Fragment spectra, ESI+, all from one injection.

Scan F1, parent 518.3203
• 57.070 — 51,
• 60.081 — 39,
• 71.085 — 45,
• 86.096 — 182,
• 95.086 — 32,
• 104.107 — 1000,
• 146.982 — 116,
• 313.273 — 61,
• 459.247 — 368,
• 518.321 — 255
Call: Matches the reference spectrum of LPC 16:0: C24H50NO7P, ion [M+Na]+. Compound class: lysophosphatidylcholine. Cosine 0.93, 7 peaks. Retention time: 7.6 min.
Fragment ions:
  57.070: C4H9+
  60.081: C3H10N+
  71.085: C5H11+
  86.096: C5H12N+
  95.086: C7H11+
  104.107: C5H14NO+
  146.982: C2H5NaO4P+
  313.273: C19H37O3+
  459.247: C21H41NaO7P+ (loss of C3H9N)
  518.321: C24H50NNaO7P+ precursor

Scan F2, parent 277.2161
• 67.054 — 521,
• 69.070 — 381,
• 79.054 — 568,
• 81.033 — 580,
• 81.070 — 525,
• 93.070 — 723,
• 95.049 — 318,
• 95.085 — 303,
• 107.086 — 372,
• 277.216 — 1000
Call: The ion is C18H29O2+. Retention time: 7.7 min.
Fragment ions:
  67.054: C5H7+
  69.070: C5H9+
  79.054: C6H7+ (loss of C12H22O2)
  81.033: C5H5O+ (loss of C13H24O)
  81.070: C6H9+ (loss of C12H20O2)
  93.070: C7H9+ (loss of C11H20O2)
  95.049: C6H7O+ (loss of C12H22O)
  95.085: C7H11+ (loss of C11H18O2)
  107.086: C8H11+ (loss of C10H18O2)
  277.216: C18H29O2+ precursor

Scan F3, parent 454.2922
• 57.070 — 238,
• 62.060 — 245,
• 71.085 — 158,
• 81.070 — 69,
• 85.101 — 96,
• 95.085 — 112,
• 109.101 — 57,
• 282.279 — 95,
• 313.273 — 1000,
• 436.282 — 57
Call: lysophosphatidylethanolamine; LPE 16:0; C21H44NO7P; [M+H]+. Retention time: 7.7 min.
Fragment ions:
  57.070: C4H9+
  62.060: C2H8NO+
  71.085: C5H11+
  81.070: C6H9+
  85.101: C6H13+
  95.085: C7H11+
  109.101: C8H13+
  282.279: C18H36NO+ (loss of C3H9O6P)
  313.273: C19H37O3+ (loss of C2H8NO4P)
  436.282: C21H43NO6P+ (loss of H2O)

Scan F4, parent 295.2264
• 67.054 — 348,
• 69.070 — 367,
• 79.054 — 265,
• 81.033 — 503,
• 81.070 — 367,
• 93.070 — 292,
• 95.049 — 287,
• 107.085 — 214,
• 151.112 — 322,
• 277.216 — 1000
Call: The ion is C18H31O3+. Likely class: Fatty Acyls. Retention time: 7.7 min.
Fragment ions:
  67.054: C5H7+
  69.070: C5H9+
  79.054: C6H7+
  81.033: C5H5O+
  81.070: C6H9+
  93.070: C7H9+
  95.049: C6H7O+
  107.085: C8H11+ (loss of C10H20O3)
  151.112: C10H15O+ (loss of C8H16O2)
  277.216: C18H29O2+ (loss of H2O)

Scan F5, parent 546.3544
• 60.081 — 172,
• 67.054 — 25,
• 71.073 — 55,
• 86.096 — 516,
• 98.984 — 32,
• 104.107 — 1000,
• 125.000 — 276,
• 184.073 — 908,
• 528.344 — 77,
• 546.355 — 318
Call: lysophosphatidylcholine; LPC 20:3; C28H52NO7P; [M+H]+. Retention time: 7.7 min.
Fragment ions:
  60.081: C3H10N+
  86.096: C5H12N+
  104.107: C5H14NO+
  125.000: C2H6O4P+
  184.073: C5H15NO4P+
  528.344: C28H51NO6P+ (loss of H2O)
  546.355: C28H53NO7P+ precursor

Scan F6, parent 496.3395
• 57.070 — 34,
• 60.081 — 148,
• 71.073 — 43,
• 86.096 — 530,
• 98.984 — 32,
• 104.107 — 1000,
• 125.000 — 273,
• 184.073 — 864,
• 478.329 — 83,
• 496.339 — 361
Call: Level 3: LPC 16:0 | C24H50NO7P | [M+H]+. Retention time: 7.7 min.
Fragment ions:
  60.081: C3H10N+
  86.096: C5H12N+
  104.107: C5H14NO+
  125.000: C2H6O4P+
  184.073: C5H15NO4P+
  478.329: C24H49NO6P+ (loss of H2O)
  496.339: C24H51NO7P+ precursor

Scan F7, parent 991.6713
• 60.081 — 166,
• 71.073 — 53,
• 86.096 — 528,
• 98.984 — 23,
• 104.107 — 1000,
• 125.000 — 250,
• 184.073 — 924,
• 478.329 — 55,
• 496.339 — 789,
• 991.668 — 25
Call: The ion is C48H101N2O14P2+. Retention time: 7.7 min.
Fragment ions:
  60.081: C3H10N+
  86.096: C5H12N+
  104.107: C5H14NO+
  125.000: C2H6O4P+
  184.073: C5H15NO4P+
  496.339: C24H51NO7P+
  991.668: C48H101N2O14P2+ precursor

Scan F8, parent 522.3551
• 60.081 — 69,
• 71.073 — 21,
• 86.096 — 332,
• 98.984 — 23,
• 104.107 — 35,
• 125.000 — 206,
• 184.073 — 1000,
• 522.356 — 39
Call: LPC 18:1, C26H52NO7P, [M+H]+; lysophosphatidylcholine by its class-specific fragments. Double-bond position and branching are not determined. Retention time: 7.7 min.
Fragment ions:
  60.081: C3H10N+
  86.096: C5H12N+
  125.000: C2H6O4P+
  184.073: C5H15NO4P+
  522.356: C26H53NO7P+ precursor

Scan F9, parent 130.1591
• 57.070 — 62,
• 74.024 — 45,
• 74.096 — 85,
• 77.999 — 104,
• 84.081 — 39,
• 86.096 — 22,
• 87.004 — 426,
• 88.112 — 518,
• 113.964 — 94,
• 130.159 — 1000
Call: The ion is C8H20N+. Retention time: 7.7 min.
Fragment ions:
  57.070: C4H9+ (loss of C4H11N)
  74.096: C4H12N+ (loss of C4H8)
  86.096: C5H12N+ (loss of C3H8)
  88.112: C5H14N+ (loss of C3H6)
  130.159: C8H20N+ precursor

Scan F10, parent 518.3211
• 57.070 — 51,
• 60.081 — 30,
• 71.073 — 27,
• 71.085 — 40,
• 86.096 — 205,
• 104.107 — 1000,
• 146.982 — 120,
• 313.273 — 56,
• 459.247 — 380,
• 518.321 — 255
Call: LPC 16:0, C24H50NO7P, [M+Na]+ (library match). (lysophosphatidylcholine). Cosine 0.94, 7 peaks. Retention time: 7.7 min.
Fragment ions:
  57.070: C4H9+
  60.081: C3H10N+
  71.085: C5H11+
  86.096: C5H12N+
  104.107: C5H14NO+
  146.982: C2H5NaO4P+
  313.273: C19H37O3+
  459.247: C21H41NaO7P+ (loss of C3H9N)
  518.321: C24H50NNaO7P+ precursor

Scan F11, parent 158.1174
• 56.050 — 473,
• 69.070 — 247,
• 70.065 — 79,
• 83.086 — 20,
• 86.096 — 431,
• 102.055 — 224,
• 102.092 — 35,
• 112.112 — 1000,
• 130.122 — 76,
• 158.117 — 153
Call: C8H16NO2+; most likely C8H15NO2 as [M+H]+. No structure assigned. Retention time: 7.7 min.
Fragment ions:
  56.050: C3H6N+ (loss of C5H10O2)
  69.070: C5H9+ (loss of C3H7NO2)
  70.065: C4H8N+ (loss of C4H8O2)
  86.096: C5H12N+ (loss of C3H4O2)
  102.055: C4H8NO2+ (loss of C4H8)
  112.112: C7H14N+ (loss of CH2O2)
  130.122: C7H16NO+ (loss of CO)
  158.117: C8H16NO2+ precursor
Structure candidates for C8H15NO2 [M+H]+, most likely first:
  0.13 2-(ethenylamino)-4-methylpentanoic acid, C=CNC(CC(C)C)C(=O)O
  0.04 2-methyl-4-(2-methylpropyl)-1,3-oxazolidin-5-one, CC(C)CC1NC(C)OC1=O
  0.83 other

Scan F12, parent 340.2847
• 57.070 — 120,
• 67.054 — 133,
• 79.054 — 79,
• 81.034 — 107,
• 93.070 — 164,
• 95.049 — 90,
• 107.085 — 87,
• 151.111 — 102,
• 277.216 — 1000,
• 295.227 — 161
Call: C20H38NO3+; most likely C20H34O3 as [M+NH4]+. No structure assigned. Retention time: 7.7 min.
Fragment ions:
  57.070: C4H9+
  67.054: C5H7+
  79.054: C6H7+
  81.034: C5H5O+
  93.070: C7H9+
  95.049: C6H7O+
  107.085: C8H11+
  151.111: C10H15O+ (loss of C10H23NO2)
  277.216: C18H29O2+ (loss of C2H9NO)
  295.227: C18H31O3+ (loss of C2H7N)
Structure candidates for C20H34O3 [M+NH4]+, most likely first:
  0.30 ethyl 9-(5-pentylfuran-2-yl)nonanoate, CCCCCc1ccc(CCCCCCCCC(=O)OCC)o1
  0.04 11-(5-pentylfuran-2-yl)undecanoic acid, CCCCCc1ccc(CCCCCCCCCCC(=O)O)o1
  0.66 other

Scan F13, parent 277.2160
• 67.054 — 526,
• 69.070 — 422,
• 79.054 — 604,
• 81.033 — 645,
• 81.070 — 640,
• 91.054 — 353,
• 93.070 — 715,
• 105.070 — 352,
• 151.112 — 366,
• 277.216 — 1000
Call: The ion is C18H29O2+. Retention time: 7.7 min.
Fragment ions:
  67.054: C5H7+
  69.070: C5H9+
  79.054: C6H7+ (loss of C12H22O2)
  81.033: C5H5O+ (loss of C13H24O)
  81.070: C6H9+ (loss of C12H20O2)
  91.054: C7H7+ (loss of C11H22O2)
  93.070: C7H9+ (loss of C11H20O2)
  105.070: C8H9+ (loss of C10H20O2)
  151.112: C10H15O+ (loss of C8H14O)
  277.216: C18H29O2+ precursor

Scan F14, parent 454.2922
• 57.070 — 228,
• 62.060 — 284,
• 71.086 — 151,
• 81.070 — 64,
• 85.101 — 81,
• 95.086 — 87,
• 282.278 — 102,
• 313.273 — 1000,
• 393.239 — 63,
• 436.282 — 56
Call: Lipid: LPE 16:0 (C21H44NO7P, [M+H]+). Retention time: 7.7 min.
Fragment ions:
  57.070: C4H9+
  62.060: C2H8NO+
  71.086: C5H11+
  81.070: C6H9+
  85.101: C6H13+
  95.086: C7H11+
  282.278: C18H36NO+ (loss of C3H9O6P)
  313.273: C19H37O3+ (loss of C2H8NO4P)
  393.239: C19H38O6P+ (loss of C2H7NO)
  436.282: C21H43NO6P+ (loss of H2O)

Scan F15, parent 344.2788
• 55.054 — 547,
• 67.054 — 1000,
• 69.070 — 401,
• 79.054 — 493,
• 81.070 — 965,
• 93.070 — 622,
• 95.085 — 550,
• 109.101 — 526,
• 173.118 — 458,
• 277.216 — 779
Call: C19H38NO4+; most likely C19H34O4 as [M+NH4]+. No structure assigned. Likely class: Fatty Acyls. Retention time: 7.7 min.
Fragment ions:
  55.054: C4H7+
  67.054: C5H7+
  69.070: C5H9+
  79.054: C6H7+
  81.070: C6H9+
  93.070: C7H9+
  95.085: C7H11+
  109.101: C8H13+
  173.118: C9H17O3+ (loss of C10H21NO)
  277.216: C18H29O2+ (loss of CH9NO2)

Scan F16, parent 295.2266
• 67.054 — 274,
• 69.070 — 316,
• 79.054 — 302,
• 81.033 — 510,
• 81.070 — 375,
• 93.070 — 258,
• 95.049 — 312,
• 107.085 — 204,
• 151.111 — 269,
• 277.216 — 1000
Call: The ion is C18H31O3+. Likely class: Fatty Acyls. Retention time: 7.7 min.
Fragment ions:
  67.054: C5H7+
  69.070: C5H9+
  79.054: C6H7+
  81.033: C5H5O+
  81.070: C6H9+
  93.070: C7H9+
  95.049: C6H7O+
  107.085: C8H11+ (loss of C10H20O3)
  151.111: C10H15O+ (loss of C8H16O2)
  277.216: C18H29O2+ (loss of H2O)

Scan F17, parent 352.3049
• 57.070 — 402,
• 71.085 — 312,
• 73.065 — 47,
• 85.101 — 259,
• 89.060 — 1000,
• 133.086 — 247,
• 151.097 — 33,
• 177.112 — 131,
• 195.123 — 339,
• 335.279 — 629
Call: C18H42NO5+; most likely C18H38O5 as [M+NH4]+. No structure assigned. Retention time: 7.7 min.
Fragment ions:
  57.070: C4H9+
  71.085: C5H11+
  73.065: C4H9O+
  85.101: C6H13+
  195.123: C8H19O5+ (loss of C10H23N)
  335.279: C18H39O5+ (loss of NH3)
Structure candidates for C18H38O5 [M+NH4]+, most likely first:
  0.37 2-[2-[2-(2-decoxyethoxy)ethoxy]ethoxy]ethanol, CCCCCCCCCCOCCOCCOCCOCCO
  0.05 2-[2-[2-[2-(8-methylnonoxy)ethoxy]ethoxy]ethoxy]ethanol, CC(C)CCCCCCCOCCOCCOCCOCCO
  0.58 other

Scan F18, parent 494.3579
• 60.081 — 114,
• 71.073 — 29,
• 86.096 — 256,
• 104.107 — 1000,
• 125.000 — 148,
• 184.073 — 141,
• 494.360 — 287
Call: [M+H]+ of LPC O-17:1, C25H52NO6P. Retention time: 7.7 min.
Fragment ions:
  60.081: C3H10N+
  86.096: C5H12N+
  104.107: C5H14NO+
  125.000: C2H6O4P+
  184.073: C5H15NO4P+
  494.360: C25H53NO6P+ precursor

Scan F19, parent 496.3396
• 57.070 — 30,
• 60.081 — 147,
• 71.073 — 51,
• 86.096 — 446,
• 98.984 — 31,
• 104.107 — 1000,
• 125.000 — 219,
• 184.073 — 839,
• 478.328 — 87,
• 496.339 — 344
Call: LPC 16:0, C24H50NO7P, [M+H]+; lysophosphatidylcholine by its class-specific fragments. Retention time: 7.7 min.
Fragment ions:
  60.081: C3H10N+
  86.096: C5H12N+
  104.107: C5H14NO+
  125.000: C2H6O4P+
  184.073: C5H15NO4P+
  478.328: C24H49NO6P+ (loss of H2O)
  496.339: C24H51NO7P+ precursor

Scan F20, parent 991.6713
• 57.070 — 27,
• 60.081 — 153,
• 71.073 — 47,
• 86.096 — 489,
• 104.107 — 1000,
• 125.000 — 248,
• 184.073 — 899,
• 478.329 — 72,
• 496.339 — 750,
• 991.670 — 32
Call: The ion is C48H101N2O14P2+. Likely class: Glycerophospholipids. Retention time: 7.8 min.
Fragment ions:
  60.081: C3H10N+
  86.096: C5H12N+
  104.107: C5H14NO+
  125.000: C2H6O4P+
  184.073: C5H15NO4P+
  478.329: C24H49NO6P+
  496.339: C24H51NO7P+
  991.670: C48H101N2O14P2+ precursor

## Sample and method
Sample origin: Mus musculus
MS platform: Q Exactive
Title: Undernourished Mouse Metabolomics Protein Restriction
Keywords: mouse fecal metabolome, undernourished mice
